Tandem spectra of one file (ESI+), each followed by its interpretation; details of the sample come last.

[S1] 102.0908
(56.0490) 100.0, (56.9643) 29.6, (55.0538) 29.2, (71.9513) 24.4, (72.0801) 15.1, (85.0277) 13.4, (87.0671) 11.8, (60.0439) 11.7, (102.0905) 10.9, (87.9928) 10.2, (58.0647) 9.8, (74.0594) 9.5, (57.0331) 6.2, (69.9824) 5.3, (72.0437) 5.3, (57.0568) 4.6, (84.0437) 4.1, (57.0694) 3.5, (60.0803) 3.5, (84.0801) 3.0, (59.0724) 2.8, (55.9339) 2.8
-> Composition C5H12NO+; not identified further. Possibly formed in the source. Retention time: 10.0 min.
Peak formulas, by exact mass: 102.0905 C5H12NO+ (precursor) | 74.0594 C3H8NO+ | 72.0801 C4H10N+ | 72.0437 C3H6NO+ | 60.0439 C2H6NO+ | 58.0647 C3H8N+ | 57.0331 C3H5O+ | 56.0490 C3H6N+ | 55.0538 C4H7+

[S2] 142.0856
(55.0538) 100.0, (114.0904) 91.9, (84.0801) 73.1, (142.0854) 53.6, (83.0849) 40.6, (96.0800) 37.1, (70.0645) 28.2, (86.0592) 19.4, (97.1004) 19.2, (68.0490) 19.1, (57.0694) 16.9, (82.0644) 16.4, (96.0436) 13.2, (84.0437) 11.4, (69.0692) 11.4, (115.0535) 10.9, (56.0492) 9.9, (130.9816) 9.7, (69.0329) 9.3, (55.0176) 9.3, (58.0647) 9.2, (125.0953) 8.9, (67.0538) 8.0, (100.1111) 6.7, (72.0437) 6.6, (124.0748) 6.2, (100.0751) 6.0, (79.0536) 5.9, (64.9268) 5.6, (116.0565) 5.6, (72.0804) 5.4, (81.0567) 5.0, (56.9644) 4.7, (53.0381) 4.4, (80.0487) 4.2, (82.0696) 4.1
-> Composition C7H12NO2+; not identified further. Retention time: 10.0 min.
Peak formulas, by exact mass: 142.0854 C7H12NO2+ (precursor) | 124.0748 C7H10NO+ | 114.0904 C6H12NO+ | 100.0751 C5H10NO+ | 96.0800 C6H10N+ | 96.0436 C5H6NO+ | 86.0592 C4H8NO+ | 84.0801 C5H10N+ | 84.0437 C4H6NO+ | 83.0849 C6H11+ | 82.0644 C5H8N+ | 80.0487 C5H6N+ | 79.0536 C6H7+ | 72.0804 C4H10N+ | 72.0437 C3H6NO+ | 70.0645 C4H8N+ | 69.0692 C5H9+ | 69.0329 C4H5O+ | 68.0490 C4H6N+ | 67.0538 C5H7+ | 58.0647 C3H8N+ | 57.0694 C4H9+ | 56.0492 C3H6N+ | 55.0538 C4H7+ | 55.0176 C3H3O+ | 53.0381 C4H5+

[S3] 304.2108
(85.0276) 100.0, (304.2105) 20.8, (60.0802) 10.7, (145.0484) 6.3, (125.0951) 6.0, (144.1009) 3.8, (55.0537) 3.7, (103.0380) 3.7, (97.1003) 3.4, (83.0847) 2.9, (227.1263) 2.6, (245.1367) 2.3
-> Level 3: CAR 8:0;O | C15H29NO5 | [M+H]+. Retention time: 10.0 min.
Peak formulas, by exact mass: 304.2105 C15H30NO5+ (precursor) | 145.0484 C6H9O4+ | 125.0951 C8H13O+ | 85.0276 C4H5O2+ | 60.0802 C3H10N+

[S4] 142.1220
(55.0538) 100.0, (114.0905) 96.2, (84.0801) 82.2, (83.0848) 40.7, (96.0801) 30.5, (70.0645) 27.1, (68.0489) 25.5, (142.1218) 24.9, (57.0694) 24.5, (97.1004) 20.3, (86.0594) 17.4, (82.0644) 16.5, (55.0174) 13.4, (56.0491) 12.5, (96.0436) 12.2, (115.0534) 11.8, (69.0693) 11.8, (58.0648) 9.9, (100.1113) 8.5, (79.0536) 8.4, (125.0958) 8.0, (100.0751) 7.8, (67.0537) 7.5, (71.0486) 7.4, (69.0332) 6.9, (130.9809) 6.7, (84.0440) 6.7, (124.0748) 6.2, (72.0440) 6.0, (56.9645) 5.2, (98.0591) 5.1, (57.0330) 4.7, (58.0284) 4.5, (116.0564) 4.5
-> Composition C8H16NO+; not identified further. Retention time: 10.1 min.
Peak formulas, by exact mass: 142.1218 C8H16NO+ (precursor) | 125.0958 C8H13O+ | 114.0905 C6H12NO+ | 100.1113 C6H14N+ | 100.0751 C5H10NO+ | 98.0591 C5H8NO+ | 97.1004 C7H13+ | 96.0801 C6H10N+ | 86.0594 C4H8NO+ | 84.0801 C5H10N+ | 84.0440 C4H6NO+ | 83.0848 C6H11+ | 82.0644 C5H8N+ | 79.0536 C6H7+ | 72.0440 C3H6NO+ | 71.0486 C4H7O+ | 70.0645 C4H8N+ | 69.0693 C5H9+ | 69.0332 C4H5O+ | 68.0489 C4H6N+ | 67.0537 C5H7+ | 58.0648 C3H8N+ | 58.0284 C2H4NO+ | 57.0694 C4H9+ | 57.0330 C3H5O+ | 56.0491 C3H6N+ | 55.0538 C4H7+ | 55.0174 C3H3O+

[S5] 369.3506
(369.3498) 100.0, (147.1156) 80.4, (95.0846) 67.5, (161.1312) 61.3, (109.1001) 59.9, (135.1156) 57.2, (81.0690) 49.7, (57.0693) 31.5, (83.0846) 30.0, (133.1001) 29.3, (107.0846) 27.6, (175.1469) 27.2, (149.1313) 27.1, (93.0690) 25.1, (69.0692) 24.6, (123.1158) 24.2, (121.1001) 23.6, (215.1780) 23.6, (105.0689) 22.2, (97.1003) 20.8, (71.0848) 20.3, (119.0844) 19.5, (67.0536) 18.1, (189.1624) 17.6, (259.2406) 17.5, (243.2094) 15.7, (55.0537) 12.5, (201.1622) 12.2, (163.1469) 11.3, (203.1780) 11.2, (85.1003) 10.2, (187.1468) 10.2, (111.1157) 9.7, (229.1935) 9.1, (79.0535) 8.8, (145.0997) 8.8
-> Composition C27H45+; not identified further. Likely class: Steroids and steroid derivatives. Retention time: 10.1 min.
Peak formulas, by exact mass: 369.3498 C27H45+ (precursor) | 259.2406 C19H31+ | 243.2094 C18H27+ | 229.1935 C17H25+ | 215.1780 C16H23+ | 203.1780 C15H23+ | 201.1622 C15H21+ | 189.1624 C14H21+ | 187.1468 C14H19+ | 175.1469 C13H19+ | 163.1469 C12H19+ | 161.1312 C12H17+ | 149.1313 C11H17+ | 147.1156 C11H15+ | 145.0997 C11H13+ | 135.1156 C10H15+ | 133.1001 C10H13+ | 123.1158 C9H15+ | 121.1001 C9H13+ | 119.0844 C9H11+ | 111.1157 C8H15+ | 109.1001 C8H13+ | 107.0846 C8H11+ | 105.0689 C8H9+ | 97.1003 C7H13+ | 95.0846 C7H11+ | 93.0690 C7H9+ | 85.1003 C6H13+ | 83.0846 C6H11+ | 81.0690 C6H9+ | 79.0535 C6H7+ | 71.0848 C5H11+ | 69.0692 C5H9+ | 67.0536 C5H7+ | 57.0693 C4H9+ | 55.0537 C4H7+

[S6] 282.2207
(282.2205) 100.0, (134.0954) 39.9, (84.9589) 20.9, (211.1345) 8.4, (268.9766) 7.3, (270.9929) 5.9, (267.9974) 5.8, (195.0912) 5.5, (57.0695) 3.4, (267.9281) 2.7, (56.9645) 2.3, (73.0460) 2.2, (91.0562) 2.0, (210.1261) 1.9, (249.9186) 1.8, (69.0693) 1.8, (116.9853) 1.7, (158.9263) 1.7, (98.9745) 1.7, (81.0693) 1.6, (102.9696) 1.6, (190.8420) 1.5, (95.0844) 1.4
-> Composition C20H28N+; not identified further. Likely class: Benzene and substituted derivatives. Retention time: 10.1 min.
Candidates for C20H27N [M+H]+, with the chance of each: N-phenyl-4-(2,4,4-trimethylpentan-2-yl)aniline, CC(C)(C)CC(C)(C)c1ccc(Nc2ccccc2)cc1, p=0.14 | DBDPA, CC(C)(C)c1ccc(Nc2ccc(C(C)(C)C)cc2)cc1, p=0.04 | something else, p=0.82
Peak formulas, by exact mass: 282.2205 C20H28N+ (precursor) | 211.1345 C15H17N+• | 210.1261 C15H16N+ | 134.0954 C9H12N+ | 69.0693 C5H9+ | 57.0695 C4H9+

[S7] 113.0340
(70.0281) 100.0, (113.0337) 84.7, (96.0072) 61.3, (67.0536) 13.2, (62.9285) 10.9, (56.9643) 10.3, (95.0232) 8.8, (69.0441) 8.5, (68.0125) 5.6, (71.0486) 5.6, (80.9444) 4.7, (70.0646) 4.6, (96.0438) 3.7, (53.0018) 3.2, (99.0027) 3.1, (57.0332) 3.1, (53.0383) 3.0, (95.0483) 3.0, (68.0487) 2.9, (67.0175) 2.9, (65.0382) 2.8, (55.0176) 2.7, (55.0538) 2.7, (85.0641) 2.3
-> [M+H]+ of C4H4N2O2. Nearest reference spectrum Uracil, O=c1cc[nH]c(=O)[nH]1; the fit is partial, so an isomer is as likely. (Organoheterocyclic compounds > Diazines). Retention time: 10.1 min.
Peak formulas, by exact mass: 113.0337 C4H5N2O2+ (precursor) | 96.0072 C4H2NO2+ | 95.0232 C4H3N2O+ | 70.0281 C3H4NO+ | 69.0441 C3H5N2+ | 68.0125 C3H2NO+

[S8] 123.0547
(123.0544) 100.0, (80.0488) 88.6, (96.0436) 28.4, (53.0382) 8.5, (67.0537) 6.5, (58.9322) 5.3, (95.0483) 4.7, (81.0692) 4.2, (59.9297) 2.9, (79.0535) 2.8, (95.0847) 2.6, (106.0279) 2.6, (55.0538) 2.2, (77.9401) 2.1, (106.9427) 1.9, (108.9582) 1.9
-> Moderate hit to Nicotinamide, NC(=O)c1cccnc1; C6H6N2O as [M+H]+. The formula is firmer than the structure. Alternative with the same formula: Isonicotinamide (NC(=O)c1ccncc1). Belongs to Organoheterocyclic compounds > Pyridines and derivatives. Retention time: 10.1 min.
Peak formulas, by exact mass: 123.0544 C6H7N2O+ (precursor) | 106.0279 C6H4NO+ | 96.0436 C5H6NO+ | 80.0488 C5H6N+ | 53.0382 C4H5+

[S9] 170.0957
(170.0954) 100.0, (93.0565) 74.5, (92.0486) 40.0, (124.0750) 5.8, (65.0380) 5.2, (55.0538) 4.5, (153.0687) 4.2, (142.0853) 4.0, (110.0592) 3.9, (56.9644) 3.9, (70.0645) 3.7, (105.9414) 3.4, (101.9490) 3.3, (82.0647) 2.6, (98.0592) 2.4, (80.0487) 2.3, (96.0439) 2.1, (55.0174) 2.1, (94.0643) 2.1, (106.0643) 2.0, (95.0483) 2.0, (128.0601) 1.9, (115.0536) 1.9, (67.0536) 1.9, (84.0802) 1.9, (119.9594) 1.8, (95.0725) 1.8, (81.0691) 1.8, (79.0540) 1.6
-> Composition C12H12N+; not identified further. Likely class: Benzene and substituted derivatives. Retention time: 10.1 min.
Peak formulas, by exact mass: 170.0954 C12H12N+ (precursor) | 153.0687 C12H9+ | 93.0565 C6H7N+• | 92.0486 C6H6N+ | 70.0645 C4H8N+ | 65.0380 C5H5+ | 55.0538 C4H7+

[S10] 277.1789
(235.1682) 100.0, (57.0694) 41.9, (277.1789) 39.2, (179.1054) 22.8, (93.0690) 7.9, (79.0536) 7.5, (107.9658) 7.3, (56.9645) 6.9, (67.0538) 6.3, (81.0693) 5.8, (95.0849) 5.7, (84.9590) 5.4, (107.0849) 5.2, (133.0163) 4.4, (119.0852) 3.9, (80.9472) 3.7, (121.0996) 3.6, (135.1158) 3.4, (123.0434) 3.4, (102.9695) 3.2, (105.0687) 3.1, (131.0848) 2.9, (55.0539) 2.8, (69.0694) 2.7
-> Composition C17H25O3+; not identified further. Retention time: 10.1 min.
Peak formulas, by exact mass: 277.1789 C17H25O3+ (precursor) | 235.1682 C15H23O2+ | 179.1054 C11H15O2+ | 107.0849 C8H11+ | 95.0849 C7H11+ | 93.0690 C7H9+ | 81.0693 C6H9+ | 79.0536 C6H7+ | 67.0538 C5H7+ | 57.0694 C4H9+

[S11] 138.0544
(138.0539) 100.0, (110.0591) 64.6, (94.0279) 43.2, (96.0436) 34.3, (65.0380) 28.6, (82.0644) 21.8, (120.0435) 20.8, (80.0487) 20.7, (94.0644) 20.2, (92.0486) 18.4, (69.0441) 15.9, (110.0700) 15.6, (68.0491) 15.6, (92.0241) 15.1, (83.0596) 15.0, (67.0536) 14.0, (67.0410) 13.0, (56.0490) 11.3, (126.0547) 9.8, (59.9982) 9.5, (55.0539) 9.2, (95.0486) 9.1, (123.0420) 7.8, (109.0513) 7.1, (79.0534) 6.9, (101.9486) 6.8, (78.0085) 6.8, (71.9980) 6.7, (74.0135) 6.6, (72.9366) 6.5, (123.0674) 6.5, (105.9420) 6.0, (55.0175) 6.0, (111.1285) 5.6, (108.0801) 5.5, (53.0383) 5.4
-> Composition C7H8NO2+; not identified further. Retention time: 10.1 min.
Peak formulas, by exact mass: 138.0539 C7H8NO2+ (precursor) | 120.0435 C7H6NO+ | 110.0591 C6H8NO+ | 109.0513 C6H7NO+• | 96.0436 C5H6NO+ | 95.0486 C6H7O+ | 94.0644 C6H8N+ | 94.0279 C5H4NO+ | 92.0486 C6H6N+ | 92.0241 C6H4O+• | 82.0644 C5H8N+ | 80.0487 C5H6N+ | 79.0534 C6H7+ | 68.0491 C4H6N+ | 67.0536 C5H7+ | 65.0380 C5H5+ | 56.0490 C3H6N+ | 55.0539 C4H7+ | 55.0175 C3H3O+ | 53.0383 C4H5+

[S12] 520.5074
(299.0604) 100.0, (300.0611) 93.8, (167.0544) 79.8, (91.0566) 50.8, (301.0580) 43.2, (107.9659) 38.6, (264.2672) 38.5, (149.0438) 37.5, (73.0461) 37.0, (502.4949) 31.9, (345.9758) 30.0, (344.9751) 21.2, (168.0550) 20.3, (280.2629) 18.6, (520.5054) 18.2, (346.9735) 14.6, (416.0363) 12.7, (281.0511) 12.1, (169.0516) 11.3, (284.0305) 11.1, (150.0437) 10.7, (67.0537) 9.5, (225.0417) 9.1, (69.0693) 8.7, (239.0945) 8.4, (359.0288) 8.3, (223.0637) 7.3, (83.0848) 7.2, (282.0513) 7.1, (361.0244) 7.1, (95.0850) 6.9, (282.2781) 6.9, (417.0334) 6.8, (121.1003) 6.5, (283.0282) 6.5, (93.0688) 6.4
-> ceramide; Cer 18:1;O2/16:0; C34H67NO3; [M+H-H2O]+. Retention time: 10.1 min.
Peak formulas, by exact mass: 520.5054 C34H66NO2+ (precursor) | 502.4949 C34H64NO+ | 264.2672 C18H34N+ | 121.1003 C9H13+ | 95.0850 C7H11+ | 93.0688 C7H9+ | 83.0848 C6H11+ | 69.0693 C5H9+ | 67.0537 C5H7+

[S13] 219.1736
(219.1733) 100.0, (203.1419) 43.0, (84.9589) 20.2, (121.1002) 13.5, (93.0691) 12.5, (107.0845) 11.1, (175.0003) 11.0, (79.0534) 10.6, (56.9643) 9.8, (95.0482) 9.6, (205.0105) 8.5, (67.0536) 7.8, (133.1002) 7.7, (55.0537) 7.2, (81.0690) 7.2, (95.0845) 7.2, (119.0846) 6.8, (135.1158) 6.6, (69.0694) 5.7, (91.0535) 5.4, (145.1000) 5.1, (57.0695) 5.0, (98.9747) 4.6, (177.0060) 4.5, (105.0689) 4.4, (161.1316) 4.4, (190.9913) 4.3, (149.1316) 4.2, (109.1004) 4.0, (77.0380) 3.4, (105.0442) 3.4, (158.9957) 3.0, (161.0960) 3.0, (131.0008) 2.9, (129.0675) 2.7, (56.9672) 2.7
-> Composition C15H23O+; not identified further. Retention time: 10.1 min.
Candidates for C15H24O2 [M+H-H2O]+, with the chance of each: 3,5-Di-tert-butyl-4-hydroxybenzyl alcohol, CC(C)(C)c1cc(CO)cc(C(C)(C)C)c1O, p=0.28 | something else, p=0.72
Peak formulas, by exact mass: 219.1733 C15H23O+ (precursor) | 203.1419 C14H19O+ | 161.1316 C12H17+ | 149.1316 C11H17+ | 145.1000 C11H13+ | 135.1158 C10H15+ | 133.1002 C10H13+ | 121.1002 C9H13+ | 119.0846 C9H11+ | 109.1004 C8H13+ | 107.0845 C8H11+ | 105.0689 C8H9+ | 95.0845 C7H11+ | 95.0482 C6H7O+ | 93.0691 C7H9+ | 91.0535 C7H7+ | 81.0690 C6H9+ | 79.0534 C6H7+ | 77.0380 C6H5+ | 69.0694 C5H9+ | 67.0536 C5H7+ | 57.0695 C4H9+ | 55.0537 C4H7+

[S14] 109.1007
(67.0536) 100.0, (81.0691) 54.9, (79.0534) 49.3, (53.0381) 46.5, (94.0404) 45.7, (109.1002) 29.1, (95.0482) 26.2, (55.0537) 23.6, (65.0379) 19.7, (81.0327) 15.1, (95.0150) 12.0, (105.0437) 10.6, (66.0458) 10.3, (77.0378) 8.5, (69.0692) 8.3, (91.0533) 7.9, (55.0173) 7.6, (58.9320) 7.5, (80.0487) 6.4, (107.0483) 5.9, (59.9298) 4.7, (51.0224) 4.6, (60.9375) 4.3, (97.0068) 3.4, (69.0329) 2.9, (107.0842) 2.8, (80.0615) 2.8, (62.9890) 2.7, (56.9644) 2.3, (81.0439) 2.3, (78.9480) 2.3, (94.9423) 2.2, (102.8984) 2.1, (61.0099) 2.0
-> Composition C8H13+; not identified further. Retention time: 10.1 min.
Peak formulas, by exact mass: 109.1002 C8H13+ (precursor) | 81.0691 C6H9+ | 79.0534 C6H7+ | 69.0692 C5H9+ | 67.0536 C5H7+ | 65.0379 C5H5+ | 55.0537 C4H7+ | 53.0381 C4H5+ | 51.0224 C4H3+

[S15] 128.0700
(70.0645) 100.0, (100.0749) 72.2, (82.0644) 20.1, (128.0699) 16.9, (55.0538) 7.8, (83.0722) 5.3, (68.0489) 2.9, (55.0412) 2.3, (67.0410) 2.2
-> Composition C6H10NO2+; not identified further. Retention time: 10.1 min.
Peak formulas, by exact mass: 128.0699 C6H10NO2+ (precursor) | 100.0749 C5H10NO+ | 82.0644 C5H8N+ | 70.0645 C4H8N+ | 55.0538 C4H7+

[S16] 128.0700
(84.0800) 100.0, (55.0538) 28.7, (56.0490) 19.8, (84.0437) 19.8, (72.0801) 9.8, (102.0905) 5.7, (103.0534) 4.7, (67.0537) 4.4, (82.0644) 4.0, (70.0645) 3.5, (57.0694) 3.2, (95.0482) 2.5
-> Composition C6H10NO2+; not identified further. Retention time: 10.1 min.
Peak formulas, by exact mass: 84.0800 C5H10N+ | 84.0437 C4H6NO+ | 82.0644 C5H8N+ | 72.0801 C4H10N+ | 67.0537 C5H7+ | 56.0490 C3H6N+ | 55.0538 C4H7+

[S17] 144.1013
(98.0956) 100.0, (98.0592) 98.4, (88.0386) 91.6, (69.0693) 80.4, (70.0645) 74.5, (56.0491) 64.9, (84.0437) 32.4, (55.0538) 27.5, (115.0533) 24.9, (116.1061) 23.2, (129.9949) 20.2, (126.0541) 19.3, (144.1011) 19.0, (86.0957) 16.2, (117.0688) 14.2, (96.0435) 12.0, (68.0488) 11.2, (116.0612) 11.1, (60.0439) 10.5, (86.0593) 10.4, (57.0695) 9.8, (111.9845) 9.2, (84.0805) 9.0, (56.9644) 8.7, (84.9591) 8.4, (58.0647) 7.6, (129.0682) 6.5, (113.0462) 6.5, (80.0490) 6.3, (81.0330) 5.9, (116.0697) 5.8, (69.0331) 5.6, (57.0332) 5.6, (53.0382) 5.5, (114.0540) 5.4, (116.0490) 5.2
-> Composition C7H14NO2+; not identified further. Retention time: 10.1 min.
Peak formulas, by exact mass: 144.1011 C7H14NO2+ (precursor) | 116.1061 C6H14NO+ | 116.0697 C5H10NO2+ | 114.0540 C5H8NO2+ | 98.0956 C6H12N+ | 98.0592 C5H8NO+ | 96.0435 C5H6NO+ | 88.0386 C3H6NO2+ | 86.0957 C5H12N+ | 86.0593 C4H8NO+ | 84.0805 C5H10N+ | 84.0437 C4H6NO+ | 81.0330 C5H5O+ | 80.0490 C5H6N+ | 70.0645 C4H8N+ | 69.0693 C5H9+ | 69.0331 C4H5O+ | 68.0488 C4H6N+ | 60.0439 C2H6NO+ | 58.0647 C3H8N+ | 57.0695 C4H9+ | 57.0332 C3H5O+ | 56.0491 C3H6N+ | 55.0538 C4H7+ | 53.0382 C4H5+

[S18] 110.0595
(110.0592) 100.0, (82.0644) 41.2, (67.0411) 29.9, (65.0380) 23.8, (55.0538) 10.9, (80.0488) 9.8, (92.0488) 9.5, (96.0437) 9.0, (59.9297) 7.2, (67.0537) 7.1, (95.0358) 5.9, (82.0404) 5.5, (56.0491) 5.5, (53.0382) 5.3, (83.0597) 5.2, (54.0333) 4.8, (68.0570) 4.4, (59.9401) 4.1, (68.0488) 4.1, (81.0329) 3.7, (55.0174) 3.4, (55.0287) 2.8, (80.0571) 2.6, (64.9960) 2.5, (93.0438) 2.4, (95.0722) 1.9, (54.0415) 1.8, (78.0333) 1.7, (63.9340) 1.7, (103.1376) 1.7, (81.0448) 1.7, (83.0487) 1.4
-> Composition C6H8NO+; not identified further. Retention time: 10.1 min.
Peak formulas, by exact mass: 110.0592 C6H8NO+ (precursor) | 96.0437 C5H6NO+ | 95.0358 C5H5NO+• | 92.0488 C6H6N+ | 82.0644 C5H8N+ | 81.0329 C5H5O+ | 80.0488 C5H6N+ | 78.0333 C5H4N+ | 68.0488 C4H6N+ | 67.0537 C5H7+ | 65.0380 C5H5+ | 56.0491 C3H6N+ | 55.0538 C4H7+ | 55.0174 C3H3O+ | 54.0333 C3H4N+ | 53.0382 C4H5+

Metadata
Sample origin: Homo sapiens
Acquired on: Orbitrap Fusion Lumos
This injection: method: C18 HSS T3, positive mode; extract: cold ethanol protein precipitation; group: suite 1 material B; material: plasma (NIST RM 8231 suite)
Data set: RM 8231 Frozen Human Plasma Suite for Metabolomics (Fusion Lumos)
